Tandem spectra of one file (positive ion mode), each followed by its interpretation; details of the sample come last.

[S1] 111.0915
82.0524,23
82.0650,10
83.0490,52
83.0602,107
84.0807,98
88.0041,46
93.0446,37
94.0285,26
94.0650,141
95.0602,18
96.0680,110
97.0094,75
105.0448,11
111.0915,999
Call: Ion formula C6H11N2+; adduct and structure open. Elutes at 8.3 min.
Peak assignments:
- 82.0650 C5H8N+ (loss of CH3N)
- 83.0602 C4H7N2+ (loss of C2H4)
- 84.0807 C5H10N+ (loss of HCN)
- 94.0650 C6H8N+ (loss of NH3)
- 95.0602 C5H7N2+ (loss of CH4)
- 111.0915 C6H11N2+ (precursor)

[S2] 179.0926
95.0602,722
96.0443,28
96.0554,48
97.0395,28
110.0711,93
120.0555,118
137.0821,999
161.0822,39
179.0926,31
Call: Ion formula C8H11N4O+; adduct and structure open. Elutes at 8.3 min.
Peak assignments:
- 95.0602 C5H7N2+ (loss of C3H4N2O)
- 96.0554 C4H6N3+ (loss of C4H5NO)
- 110.0711 C5H8N3+ (loss of C3H3NO)
- 120.0555 C6H6N3+ (loss of C2H5NO)
- 137.0821 C6H9N4+ (loss of C2H2O)
- 179.0926 C8H11N4O+ (precursor)

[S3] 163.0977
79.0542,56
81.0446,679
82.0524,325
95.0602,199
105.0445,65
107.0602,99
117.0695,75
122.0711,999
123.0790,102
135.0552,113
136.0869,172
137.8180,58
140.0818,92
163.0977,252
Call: Ion formula C8H11N4+; adduct and structure open. Elutes at 8.3 min.
Peak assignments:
- 79.0542 C6H7+ (loss of C2H4N4)
- 81.0446 C4H5N2+ (loss of C4H6N2)
- 95.0602 C5H7N2+ (loss of C3H4N2)
- 105.0445 C6H5N2+ (loss of C2H6N2)
- 107.0602 C6H7N2+ (loss of C2H4N2)
- 122.0711 C6H8N3+ (loss of C2H3N)
- 123.0790 C6H9N3+•
- 136.0869 C7H10N3+ (loss of HCN)
- 163.0977 C8H11N4+ (precursor)

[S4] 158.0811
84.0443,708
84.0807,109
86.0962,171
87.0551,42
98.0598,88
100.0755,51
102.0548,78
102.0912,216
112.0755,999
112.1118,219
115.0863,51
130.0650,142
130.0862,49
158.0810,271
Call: Ion formula C7H12NO3+; adduct and structure open. Elutes at 8.4 min.
Peak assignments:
- 84.0443 C4H6NO+ (loss of C3H6O2)
- 84.0807 C5H10N+ (loss of C2H2O3)
- 86.0962 C5H12N+ (loss of C2O3)
- 98.0598 C5H8NO+ (loss of C2H4O2)
- 100.0755 C5H10NO+ (loss of C2H2O2)
- 102.0548 C4H8NO2+ (loss of C3H4O)
- 102.0912 C5H12NO+ (loss of C2O2)
- 112.0755 C6H10NO+ (loss of CH2O2)
- 130.0862 C6H12NO2+ (loss of CO)
- 158.0810 C7H12NO3+ (precursor)
Chance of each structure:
- 2-(ethylamino)pentanedioic acid, CCNC(CCC(=O)O)C(=O)O as [M+H-H2O]+: 0.10
- 1-ethyl-5-oxopyrrolidine-2-carboxylic acid, CCN1C(=O)CCC1C(=O)O as [M+H]+: 0.06
- none of these: 0.84

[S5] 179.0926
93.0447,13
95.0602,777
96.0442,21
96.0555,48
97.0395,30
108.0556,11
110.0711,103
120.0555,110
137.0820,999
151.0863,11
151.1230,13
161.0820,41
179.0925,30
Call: Ion formula C8H11N4O+; adduct and structure open. Elutes at 8.3 min.
Peak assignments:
- 95.0602 C5H7N2+ (loss of C3H4N2O)
- 96.0555 C4H6N3+ (loss of C4H5NO)
- 110.0711 C5H8N3+ (loss of C3H3NO)
- 120.0555 C6H6N3+ (loss of C2H5NO)
- 137.0820 C6H9N4+ (loss of C2H2O)
- 161.0820 C8H9N4+ (loss of H2O)
- 179.0925 C8H11N4O+ (precursor)

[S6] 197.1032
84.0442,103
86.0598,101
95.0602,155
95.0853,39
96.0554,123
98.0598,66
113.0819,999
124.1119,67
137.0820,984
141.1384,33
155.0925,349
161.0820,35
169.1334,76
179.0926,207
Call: Ion C8H13N4O2+, likely [M+H]+ of C8H12N4O2; structure open. Elutes at 8.4 min.
Peak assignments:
- 84.0442 C4H6NO+
- 86.0598 C4H8NO+
- 95.0602 C5H7N2+
- 96.0554 C4H6N3+
- 98.0598 C5H8NO+ (loss of C3H5N3O)
- 113.0819 C4H9N4+ (loss of C4H4O2)
- 137.0820 C6H9N4+ (loss of C2H4O2)
- 155.0925 C6H11N4O+ (loss of C2H2O)
- 179.0926 C8H11N4O+ (loss of H2O)

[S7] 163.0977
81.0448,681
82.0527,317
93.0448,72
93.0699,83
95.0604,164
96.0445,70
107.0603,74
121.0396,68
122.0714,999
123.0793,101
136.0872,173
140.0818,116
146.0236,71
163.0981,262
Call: Ion formula C8H11N4+; adduct and structure open. Elutes at 8.3 min.
Peak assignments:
- 81.0448 C4H5N2+ (loss of C4H6N2)
- 93.0448 C5H5N2+ (loss of C3H6N2)
- 95.0604 C5H7N2+ (loss of C3H4N2)
- 107.0603 C6H7N2+ (loss of C2H4N2)
- 122.0714 C6H8N3+ (loss of C2H3N)
- 123.0793 C6H9N3+•
- 136.0872 C7H10N3+ (loss of HCN)
- 163.0981 C8H11N4+ (precursor)

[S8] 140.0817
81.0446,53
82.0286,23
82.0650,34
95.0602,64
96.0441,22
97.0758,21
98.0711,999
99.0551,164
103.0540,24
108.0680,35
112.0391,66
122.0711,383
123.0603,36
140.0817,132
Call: Ion C6H10N3O+, likely [M+H]+ of C6H9N3O; structure open. Class: Organonitrogen compounds. Elutes at 8.3 min.
Peak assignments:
- 81.0446 C4H5N2+ (loss of C2H5NO)
- 95.0602 C5H7N2+ (loss of CH3NO)
- 98.0711 C4H8N3+ (loss of C2H2O)
- 99.0551 C4H7N2O+ (loss of C2H3N)
- 122.0711 C6H8N3+ (loss of H2O)
- 140.0817 C6H10N3O+ (precursor)
Chance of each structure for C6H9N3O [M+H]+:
- N-(2-methylpyrazol-3-yl)acetamide, CC(=O)Nc1ccnn1C: 0.21
- 4-Amino-5-hydroxymethyl-2-methylpyrimidine, Cc1ncc(CO)c(=N)[nH]1: 0.06
- none of these: 0.73

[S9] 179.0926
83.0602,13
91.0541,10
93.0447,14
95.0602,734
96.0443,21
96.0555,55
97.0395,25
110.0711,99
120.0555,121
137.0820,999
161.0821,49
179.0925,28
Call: Ion formula C8H11N4O+; adduct and structure open. Elutes at 8.4 min.
Peak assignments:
- 95.0602 C5H7N2+ (loss of C3H4N2O)
- 96.0555 C4H6N3+ (loss of C4H5NO)
- 110.0711 C5H8N3+ (loss of C3H3NO)
- 120.0555 C6H6N3+ (loss of C2H5NO)
- 137.0820 C6H9N4+ (loss of C2H2O)
- 161.0821 C8H9N4+ (loss of H2O)
- 179.0925 C8H11N4O+ (precursor)

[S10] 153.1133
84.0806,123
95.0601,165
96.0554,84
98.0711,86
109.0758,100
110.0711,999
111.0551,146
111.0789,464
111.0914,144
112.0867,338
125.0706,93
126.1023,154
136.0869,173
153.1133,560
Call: Ion formula C7H13N4+; adduct and structure open. Elutes at 8.4 min.
Peak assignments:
- 84.0806 C5H10N+ (loss of C2H3N3)
- 95.0601 C5H7N2+ (loss of C2H6N2)
- 96.0554 C4H6N3+ (loss of C3H7N)
- 98.0711 C4H8N3+ (loss of C3H5N)
- 109.0758 C6H9N2+ (loss of CH4N2)
- 110.0711 C5H8N3+ (loss of C2H5N)
- 111.0914 C6H11N2+ (loss of CH2N2)
- 112.0867 C5H10N3+ (loss of C2H3N)
- 126.1023 C6H12N3+ (loss of HCN)
- 136.0869 C7H10N3+ (loss of NH3)
- 153.1133 C7H13N4+ (precursor)

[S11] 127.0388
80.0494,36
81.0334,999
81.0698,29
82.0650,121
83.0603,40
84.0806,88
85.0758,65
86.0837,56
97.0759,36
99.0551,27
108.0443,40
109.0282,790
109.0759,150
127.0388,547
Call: Ion formula C6H7O3+; adduct and structure open. Class: Phenols. Elutes at 8.4 min.
Peak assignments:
- 81.0334 C5H5O+ (loss of CH2O2)
- 109.0282 C6H5O2+ (loss of H2O)
- 127.0388 C6H7O3+ (precursor)

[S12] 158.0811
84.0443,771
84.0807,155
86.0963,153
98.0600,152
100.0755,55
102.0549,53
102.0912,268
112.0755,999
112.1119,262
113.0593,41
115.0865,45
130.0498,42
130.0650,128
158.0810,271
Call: Ion formula C7H12NO3+; adduct and structure open. Elutes at 8.3 min.
Peak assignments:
- 84.0443 C4H6NO+ (loss of C3H6O2)
- 84.0807 C5H10N+ (loss of C2H2O3)
- 86.0963 C5H12N+ (loss of C2O3)
- 98.0600 C5H8NO+ (loss of C2H4O2)
- 100.0755 C5H10NO+ (loss of C2H2O2)
- 102.0549 C4H8NO2+ (loss of C3H4O)
- 102.0912 C5H12NO+ (loss of C2O2)
- 112.0755 C6H10NO+ (loss of CH2O2)
- 113.0593 C6H9O2+ (loss of CH3NO)
- 130.0498 C5H8NO3+ (loss of C2H4)
- 158.0810 C7H12NO3+ (precursor)
Chance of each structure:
- 2-(ethylamino)pentanedioic acid, CCNC(CCC(=O)O)C(=O)O as [M+H-H2O]+: 0.10
- 1-ethyl-5-oxopyrrolidine-2-carboxylic acid, CCN1C(=O)CCC1C(=O)O as [M+H]+: 0.06
- none of these: 0.84

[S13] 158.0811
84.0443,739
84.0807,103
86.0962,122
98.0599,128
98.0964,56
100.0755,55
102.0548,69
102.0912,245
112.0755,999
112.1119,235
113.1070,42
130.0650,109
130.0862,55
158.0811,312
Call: Ion formula C7H12NO3+; adduct and structure open. Class: Carboxylic acids and derivatives. Elutes at 8.2 min.
Peak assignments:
- 84.0443 C4H6NO+ (loss of C3H6O2)
- 84.0807 C5H10N+ (loss of C2H2O3)
- 86.0962 C5H12N+ (loss of C2O3)
- 98.0599 C5H8NO+ (loss of C2H4O2)
- 100.0755 C5H10NO+ (loss of C2H2O2)
- 102.0548 C4H8NO2+ (loss of C3H4O)
- 102.0912 C5H12NO+ (loss of C2O2)
- 112.0755 C6H10NO+ (loss of CH2O2)
- 130.0862 C6H12NO2+ (loss of CO)
- 158.0811 C7H12NO3+ (precursor)
Chance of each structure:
- 2-(ethylamino)pentanedioic acid, CCNC(CCC(=O)O)C(=O)O as [M+H-H2O]+: 0.10
- 1-ethyl-5-oxopyrrolidine-2-carboxylic acid, CCN1C(=O)CCC1C(=O)O as [M+H]+: 0.06
- none of these: 0.84

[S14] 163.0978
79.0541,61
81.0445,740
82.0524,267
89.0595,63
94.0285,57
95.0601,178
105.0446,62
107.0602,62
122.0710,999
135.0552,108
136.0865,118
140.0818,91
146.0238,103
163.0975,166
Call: Ion formula C8H11N4+; adduct and structure open. Elutes at 8.4 min.
Peak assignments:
- 79.0541 C6H7+ (loss of C2H4N4)
- 81.0445 C4H5N2+ (loss of C4H6N2)
- 95.0601 C5H7N2+ (loss of C3H4N2)
- 105.0446 C6H5N2+ (loss of C2H6N2)
- 107.0602 C6H7N2+ (loss of C2H4N2)
- 122.0710 C6H8N3+ (loss of C2H3N)
- 136.0865 C7H10N3+ (loss of HCN)
- 163.0975 C8H11N4+ (precursor)

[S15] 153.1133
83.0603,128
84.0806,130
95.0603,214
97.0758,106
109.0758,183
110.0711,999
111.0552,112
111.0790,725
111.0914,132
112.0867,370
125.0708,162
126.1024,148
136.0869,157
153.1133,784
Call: Ion formula C7H13N4+; adduct and structure open. Elutes at 8.3 min.
Peak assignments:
- 83.0603 C4H7N2+ (loss of C3H6N2)
- 84.0806 C5H10N+ (loss of C2H3N3)
- 95.0603 C5H7N2+ (loss of C2H6N2)
- 97.0758 C5H9N2+ (loss of C2H4N2)
- 109.0758 C6H9N2+ (loss of CH4N2)
- 110.0711 C5H8N3+ (loss of C2H5N)
- 111.0914 C6H11N2+ (loss of CH2N2)
- 112.0867 C5H10N3+ (loss of C2H3N)
- 126.1024 C6H12N3+ (loss of HCN)
- 136.0869 C7H10N3+ (loss of NH3)
- 153.1133 C7H13N4+ (precursor)

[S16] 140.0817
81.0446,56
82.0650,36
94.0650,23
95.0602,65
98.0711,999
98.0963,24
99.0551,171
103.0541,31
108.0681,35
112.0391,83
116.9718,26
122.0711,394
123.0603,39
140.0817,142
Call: Ion C6H10N3O+, likely [M+H]+ of C6H9N3O; structure open. Class: Organonitrogen compounds. Elutes at 8.2 min.
Peak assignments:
- 81.0446 C4H5N2+ (loss of C2H5NO)
- 95.0602 C5H7N2+ (loss of CH3NO)
- 98.0711 C4H8N3+ (loss of C2H2O)
- 99.0551 C4H7N2O+ (loss of C2H3N)
- 122.0711 C6H8N3+ (loss of H2O)
- 140.0817 C6H10N3O+ (precursor)
Chance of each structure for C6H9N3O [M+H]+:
- N-(2-methylpyrazol-3-yl)acetamide, CC(=O)Nc1ccnn1C: 0.21
- 4-Amino-5-hydroxymethyl-2-methylpyrimidine, Cc1ncc(CO)c(=N)[nH]1: 0.06
- none of these: 0.73

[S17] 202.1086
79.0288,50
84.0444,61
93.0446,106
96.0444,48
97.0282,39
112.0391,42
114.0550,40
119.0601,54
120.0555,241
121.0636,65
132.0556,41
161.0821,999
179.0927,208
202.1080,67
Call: Ion formula C10H12N5+; adduct and structure open. Elutes at 8.4 min.
Peak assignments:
- 79.0288 C4H3N2+
- 93.0446 C5H5N2+
- 119.0601 C7H7N2+ (loss of C3H5N3)
- 120.0555 C6H6N3+ (loss of C4H6N2)
- 132.0556 C7H6N3+ (loss of C3H6N2)
- 161.0821 C8H9N4+ (loss of C2H3N)
- 202.1080 C10H12N5+ (precursor)

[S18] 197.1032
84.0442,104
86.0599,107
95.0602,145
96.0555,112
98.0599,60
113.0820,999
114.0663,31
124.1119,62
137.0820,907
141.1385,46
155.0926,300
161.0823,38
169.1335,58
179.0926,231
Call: Ion C8H13N4O2+, likely [M+H]+ of C8H12N4O2; structure open. Elutes at 8.3 min.
Peak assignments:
- 84.0442 C4H6NO+
- 86.0599 C4H8NO+
- 95.0602 C5H7N2+
- 96.0555 C4H6N3+
- 98.0599 C5H8NO+ (loss of C3H5N3O)
- 113.0820 C4H9N4+ (loss of C4H4O2)
- 137.0820 C6H9N4+ (loss of C2H4O2)
- 155.0926 C6H11N4O+ (loss of C2H2O)
- 179.0926 C8H11N4O+ (loss of H2O)

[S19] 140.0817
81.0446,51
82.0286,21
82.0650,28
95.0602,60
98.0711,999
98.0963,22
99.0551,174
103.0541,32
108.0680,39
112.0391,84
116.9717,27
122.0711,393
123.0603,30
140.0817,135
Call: Ion C6H10N3O+, likely [M+H]+ of C6H9N3O; structure open. Class: Organonitrogen compounds. Elutes at 8.3 min.
Peak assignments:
- 81.0446 C4H5N2+ (loss of C2H5NO)
- 95.0602 C5H7N2+ (loss of CH3NO)
- 98.0711 C4H8N3+ (loss of C2H2O)
- 99.0551 C4H7N2O+ (loss of C2H3N)
- 122.0711 C6H8N3+ (loss of H2O)
- 140.0817 C6H10N3O+ (precursor)
Chance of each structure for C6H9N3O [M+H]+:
- N-(2-methylpyrazol-3-yl)acetamide, CC(=O)Nc1ccnn1C: 0.21
- 4-Amino-5-hydroxymethyl-2-methylpyrimidine, Cc1ncc(CO)c(=N)[nH]1: 0.06
- none of these: 0.73

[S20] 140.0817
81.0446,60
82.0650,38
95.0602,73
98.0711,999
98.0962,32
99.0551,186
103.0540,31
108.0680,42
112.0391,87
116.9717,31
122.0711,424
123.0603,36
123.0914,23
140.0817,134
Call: Ion C6H10N3O+, likely [M+H]+ of C6H9N3O; structure open. Class: Organonitrogen compounds. Elutes at 8.4 min.
Peak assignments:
- 81.0446 C4H5N2+ (loss of C2H5NO)
- 95.0602 C5H7N2+ (loss of CH3NO)
- 98.0711 C4H8N3+ (loss of C2H2O)
- 99.0551 C4H7N2O+ (loss of C2H3N)
- 122.0711 C6H8N3+ (loss of H2O)
- 140.0817 C6H10N3O+ (precursor)
Chance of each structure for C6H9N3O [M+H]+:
- N-(2-methylpyrazol-3-yl)acetamide, CC(=O)Nc1ccnn1C: 0.21
- 4-Amino-5-hydroxymethyl-2-methylpyrimidine, Cc1ncc(CO)c(=N)[nH]1: 0.06
- none of these: 0.73

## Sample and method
Acquired on: Orbitrap Fusion
Sample metadata: run type: standard; material: globomycin standard; method: positive mode, Orbitrap Fusion
Study: Globomycin standard mass spectrums positive and negative mode MS and MS/MS
Accession: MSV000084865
